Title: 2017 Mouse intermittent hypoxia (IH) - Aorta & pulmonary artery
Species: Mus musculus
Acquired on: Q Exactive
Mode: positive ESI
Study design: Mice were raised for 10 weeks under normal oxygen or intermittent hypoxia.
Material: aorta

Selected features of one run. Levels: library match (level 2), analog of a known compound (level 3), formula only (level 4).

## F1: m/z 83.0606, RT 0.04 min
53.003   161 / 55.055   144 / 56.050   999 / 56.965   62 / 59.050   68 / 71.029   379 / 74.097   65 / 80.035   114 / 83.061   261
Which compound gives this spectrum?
Ion C4H7N2+, likely [M+H]+ of C4H6N2; structure open. Confidence 0.97.
Ranked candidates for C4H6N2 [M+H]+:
  Fomepizole, Cc1cn[nH]c1: 0.35
  4-methylimidazole, Cc1cnc[nH]1: 0.06
  other: 0.59

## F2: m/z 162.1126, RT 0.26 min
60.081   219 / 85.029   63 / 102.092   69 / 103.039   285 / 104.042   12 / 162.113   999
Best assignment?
Ion formula C7H16NO3+; adduct and structure open. Confidence 1.00.

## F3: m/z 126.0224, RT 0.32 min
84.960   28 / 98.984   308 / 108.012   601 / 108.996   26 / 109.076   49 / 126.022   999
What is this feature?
C2H7NO3S, seen as [M+H]+; assigned to Taurine, NCCS(=O)(=O)O. Confidence 0.97.
Ranked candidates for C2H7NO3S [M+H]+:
  Taurine, NCCS(=O)(=O)O: 0.97
  other: 0.03

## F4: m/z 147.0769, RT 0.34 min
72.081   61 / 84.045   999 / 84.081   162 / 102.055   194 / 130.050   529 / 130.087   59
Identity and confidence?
Assigned ions: 130.050 C5H8NO3+, 102.055 C4H8NO2+, 84.045 C4H6NO+. Neutral formula C5H10N2O3 ([M+H]+); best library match Glutamine, SMILES NC(=O)CCC(N)C(=O)O.

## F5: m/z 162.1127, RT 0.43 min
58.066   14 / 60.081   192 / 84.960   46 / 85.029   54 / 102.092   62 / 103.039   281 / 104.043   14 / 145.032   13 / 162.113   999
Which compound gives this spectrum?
Ion formula C7H16NO3+; adduct and structure open. Confidence 1.00.

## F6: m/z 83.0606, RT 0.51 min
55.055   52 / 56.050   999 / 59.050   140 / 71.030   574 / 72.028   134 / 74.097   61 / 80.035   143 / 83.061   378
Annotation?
Ion C4H7N2+, likely [M+H]+ of C4H6N2; structure open. Confidence 0.95.
Ranked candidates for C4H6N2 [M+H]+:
  Fomepizole, Cc1cn[nH]c1: 0.34
  4-methylimidazole, Cc1cnc[nH]1: 0.06
  other: 0.60

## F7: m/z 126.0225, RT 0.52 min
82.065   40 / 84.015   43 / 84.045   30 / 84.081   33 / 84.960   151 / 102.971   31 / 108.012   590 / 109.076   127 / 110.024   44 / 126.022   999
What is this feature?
C2H7NO3S, seen as [M+H]+; assigned to Taurine, NCCS(=O)(=O)O. Confidence 0.94.
Ranked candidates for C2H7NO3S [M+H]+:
  Taurine, NCCS(=O)(=O)O: 0.94
  other: 0.06

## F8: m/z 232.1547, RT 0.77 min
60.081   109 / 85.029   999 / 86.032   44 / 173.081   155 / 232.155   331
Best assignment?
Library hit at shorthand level: CAR 4:0 | C11H21NO4 | [M+H]+.

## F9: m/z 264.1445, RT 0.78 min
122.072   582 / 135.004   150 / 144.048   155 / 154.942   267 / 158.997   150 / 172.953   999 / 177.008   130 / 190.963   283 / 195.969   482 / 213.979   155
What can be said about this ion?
No confident match or formula.

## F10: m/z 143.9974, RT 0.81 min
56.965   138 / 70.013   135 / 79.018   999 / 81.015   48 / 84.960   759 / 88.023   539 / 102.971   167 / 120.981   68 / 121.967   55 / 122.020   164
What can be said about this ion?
Unassigned.

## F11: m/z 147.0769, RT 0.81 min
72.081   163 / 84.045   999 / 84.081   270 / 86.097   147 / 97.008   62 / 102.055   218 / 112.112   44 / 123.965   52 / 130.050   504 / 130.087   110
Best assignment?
Fragments: 130.050 C5H8NO3+, 102.055 C4H8NO2+, 84.045 C4H6NO+, 72.081 C4H10N+. C5H10N2O3, seen as [M+H]+; assigned to Glutamine, NC(=O)CCC(N)C(=O)O. Confidence 0.93.
Ranked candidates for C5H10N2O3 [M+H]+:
  Glutamine, NC(=O)CCC(N)C(=O)O: 0.93
  other: 0.07

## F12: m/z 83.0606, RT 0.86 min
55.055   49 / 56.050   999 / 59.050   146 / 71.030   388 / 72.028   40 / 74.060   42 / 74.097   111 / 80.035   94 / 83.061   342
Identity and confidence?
Ion C4H7N2+, likely [M+H]+ of C4H6N2; structure open. Confidence 0.97.
Ranked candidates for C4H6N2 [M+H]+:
  Fomepizole, Cc1cn[nH]c1: 0.35
  4-methylimidazole, Cc1cnc[nH]1: 0.06
  other: 0.59

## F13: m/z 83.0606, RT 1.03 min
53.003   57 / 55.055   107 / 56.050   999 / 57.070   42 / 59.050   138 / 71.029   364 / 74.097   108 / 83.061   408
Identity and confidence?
Ion C4H7N2+, likely [M+H]+ of C4H6N2; structure open. Confidence 0.97.
Ranked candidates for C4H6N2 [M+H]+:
  Fomepizole, Cc1cn[nH]c1: 0.35
  4-methylimidazole, Cc1cnc[nH]1: 0.06
  other: 0.59

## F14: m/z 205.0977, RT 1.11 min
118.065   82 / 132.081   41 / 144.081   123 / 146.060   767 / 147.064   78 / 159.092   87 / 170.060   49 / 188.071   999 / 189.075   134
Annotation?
C11H12N2O2, seen as [M+H]+. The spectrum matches Tryptophan, NC(Cc1c[nH]c2ccccc12)C(=O)O (MSI level 2). Could also be O=C(O)CNCc1c[nH]c2ccccc12.

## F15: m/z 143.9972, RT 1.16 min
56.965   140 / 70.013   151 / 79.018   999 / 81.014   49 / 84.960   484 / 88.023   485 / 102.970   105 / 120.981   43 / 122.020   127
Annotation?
No annotation.

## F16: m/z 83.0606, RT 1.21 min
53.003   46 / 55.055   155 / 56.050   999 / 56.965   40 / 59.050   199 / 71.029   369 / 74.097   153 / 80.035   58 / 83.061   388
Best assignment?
Ion C4H7N2+, likely [M+H]+ of C4H6N2; structure open. Confidence 0.96.
Ranked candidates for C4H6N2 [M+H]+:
  Fomepizole, Cc1cn[nH]c1: 0.35
  4-methylimidazole, Cc1cnc[nH]1: 0.06
  other: 0.59

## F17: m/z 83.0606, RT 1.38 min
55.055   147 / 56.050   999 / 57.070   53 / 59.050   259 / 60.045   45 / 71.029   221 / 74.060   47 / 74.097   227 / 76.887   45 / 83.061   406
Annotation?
Ion C4H7N2+, likely [M+H]+ of C4H6N2; structure open. Confidence 0.95.
Ranked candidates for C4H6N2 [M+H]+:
  Fomepizole, Cc1cn[nH]c1: 0.34
  4-methylimidazole, Cc1cnc[nH]1: 0.06
  other: 0.60

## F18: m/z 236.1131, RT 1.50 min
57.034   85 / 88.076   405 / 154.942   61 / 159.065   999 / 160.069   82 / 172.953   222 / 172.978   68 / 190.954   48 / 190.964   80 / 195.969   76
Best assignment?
Ion formula C9H18NO6+; adduct and structure open. Confidence 0.99.

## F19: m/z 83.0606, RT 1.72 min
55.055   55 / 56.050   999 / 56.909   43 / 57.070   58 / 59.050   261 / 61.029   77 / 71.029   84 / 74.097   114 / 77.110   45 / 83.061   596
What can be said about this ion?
Ion C4H7N2+, likely [M+H]+ of C4H6N2; structure open. Confidence 0.95.
Ranked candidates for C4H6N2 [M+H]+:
  Fomepizole, Cc1cn[nH]c1: 0.34
  4-methylimidazole, Cc1cnc[nH]1: 0.06
  other: 0.60

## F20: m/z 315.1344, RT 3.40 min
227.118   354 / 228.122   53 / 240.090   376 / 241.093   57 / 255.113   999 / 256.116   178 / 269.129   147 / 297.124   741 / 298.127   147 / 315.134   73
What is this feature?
Ion C17H19N2O4+, likely [M+H]+ of C17H18N2O4; structure open. Confidence 0.97.

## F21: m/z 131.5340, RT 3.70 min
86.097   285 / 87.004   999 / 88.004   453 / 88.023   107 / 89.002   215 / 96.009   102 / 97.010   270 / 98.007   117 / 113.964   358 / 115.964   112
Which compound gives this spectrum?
Not annotated.

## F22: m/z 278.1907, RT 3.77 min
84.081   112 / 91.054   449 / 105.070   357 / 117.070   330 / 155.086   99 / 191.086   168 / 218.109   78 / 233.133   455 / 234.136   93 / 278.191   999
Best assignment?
[M+H]+ of Amitriptyline (C20H23N); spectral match. CN(C)CCC=C1c2ccccc2CCc2ccccc21

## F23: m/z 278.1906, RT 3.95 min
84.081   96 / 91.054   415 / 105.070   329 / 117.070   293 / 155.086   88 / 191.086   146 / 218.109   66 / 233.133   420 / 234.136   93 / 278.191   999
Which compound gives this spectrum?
[M+H]+, C20H23N, CN(C)CCC=C1c2ccccc2CCc2ccccc21, Amitriptyline [level 2]

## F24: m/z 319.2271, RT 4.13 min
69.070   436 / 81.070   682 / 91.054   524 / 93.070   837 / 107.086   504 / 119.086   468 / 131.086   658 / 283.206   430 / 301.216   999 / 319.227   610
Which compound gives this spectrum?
Fragments: 301.216 C20H29O2+, 93.070 C7H9+, 81.070 C6H9+. Ion formula C20H31O3+; adduct and structure open. Confidence 1.00.

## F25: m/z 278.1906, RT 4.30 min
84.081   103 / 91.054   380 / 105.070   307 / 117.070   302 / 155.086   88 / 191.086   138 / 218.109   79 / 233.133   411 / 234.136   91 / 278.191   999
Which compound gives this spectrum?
The precursor loses C2H7N (dimethylamine or ethylamine) to 233.133. Marker ions: 91.054 benzyl/tropylium. [M+H]+ of Amitriptyline (C20H23N); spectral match. CN(C)CCC=C1c2ccccc2CCc2ccccc21

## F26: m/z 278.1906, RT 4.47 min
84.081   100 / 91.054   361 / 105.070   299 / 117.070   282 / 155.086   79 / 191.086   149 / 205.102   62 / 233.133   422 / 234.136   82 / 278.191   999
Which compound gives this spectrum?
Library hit: Amitriptyline; C20H23N; [M+H]+; CN(C)CCC=C1c2ccccc2CCc2ccccc21.

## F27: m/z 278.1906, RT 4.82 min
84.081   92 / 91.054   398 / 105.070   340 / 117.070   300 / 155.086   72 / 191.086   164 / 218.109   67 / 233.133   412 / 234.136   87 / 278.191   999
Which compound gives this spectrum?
Ion formula C20H24N+; adduct and structure open. Confidence 1.00.

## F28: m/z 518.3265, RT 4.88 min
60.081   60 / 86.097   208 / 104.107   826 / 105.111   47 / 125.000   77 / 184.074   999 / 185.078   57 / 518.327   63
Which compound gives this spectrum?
[M+H]+ of LPC 18:3, C26H48NO7P (rule-based lipid annotation). Double-bond position and branching are not determined.

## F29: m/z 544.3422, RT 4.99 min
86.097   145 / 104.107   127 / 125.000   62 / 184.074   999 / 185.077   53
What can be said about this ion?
Assigned ions: 184.074 C5H15NO4P+, 86.097 C5H12N+. Fragments are those of a lysophosphatidylcholine. Mass fits LPC 20:4, C28H50NO7P, as [M+H]+.

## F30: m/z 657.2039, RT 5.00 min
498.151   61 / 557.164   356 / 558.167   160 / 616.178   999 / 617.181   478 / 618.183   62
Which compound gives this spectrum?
No annotation.

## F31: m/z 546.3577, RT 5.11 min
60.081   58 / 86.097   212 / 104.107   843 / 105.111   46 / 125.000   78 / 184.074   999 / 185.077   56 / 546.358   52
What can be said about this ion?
Level 3: LPC 20:3 | C28H52NO7P | [M+H]+.

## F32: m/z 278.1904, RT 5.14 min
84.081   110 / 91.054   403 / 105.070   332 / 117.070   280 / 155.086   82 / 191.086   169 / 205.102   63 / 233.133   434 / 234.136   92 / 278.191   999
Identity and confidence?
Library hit: Amitriptyline; C20H23N; [M+H]+; CN(C)CCC=C1c2ccccc2CCc2ccccc21.

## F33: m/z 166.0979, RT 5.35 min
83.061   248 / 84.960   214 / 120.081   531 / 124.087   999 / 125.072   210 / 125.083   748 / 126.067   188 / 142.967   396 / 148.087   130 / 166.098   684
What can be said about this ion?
Ion formula C8H12N3O+; adduct and structure open. Confidence 0.96.

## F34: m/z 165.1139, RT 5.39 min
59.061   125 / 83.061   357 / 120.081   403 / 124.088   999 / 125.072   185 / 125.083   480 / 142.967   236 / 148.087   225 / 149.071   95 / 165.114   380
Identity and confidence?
Fragment formulas: 125.083 C5H9N4+, 124.088 C6H10N3+, 83.061 C4H7N2+. Ion formula C8H13N4+; adduct and structure open. Confidence 1.00.

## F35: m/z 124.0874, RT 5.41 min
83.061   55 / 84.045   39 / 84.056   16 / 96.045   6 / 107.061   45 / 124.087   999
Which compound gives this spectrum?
Ion formula C6H10N3+; adduct and structure open. Confidence 1.00.

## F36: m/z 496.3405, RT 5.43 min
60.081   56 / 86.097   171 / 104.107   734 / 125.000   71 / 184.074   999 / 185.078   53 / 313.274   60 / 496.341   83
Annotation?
[M+H]+ of LPC 16:0, C24H50NO7P (rule-based lipid annotation). The spectrum gives chain length, not branching or attachment site.

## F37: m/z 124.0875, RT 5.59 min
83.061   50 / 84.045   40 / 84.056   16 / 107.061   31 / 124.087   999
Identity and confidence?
Ion formula C6H10N3+; adduct and structure open. Likely class: Diazines. Confidence 1.00.

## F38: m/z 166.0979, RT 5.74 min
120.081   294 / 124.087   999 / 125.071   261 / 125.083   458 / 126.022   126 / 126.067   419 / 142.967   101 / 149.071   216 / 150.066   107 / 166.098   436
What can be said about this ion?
Ion formula C8H12N3O+; adduct and structure open. Confidence 0.96.
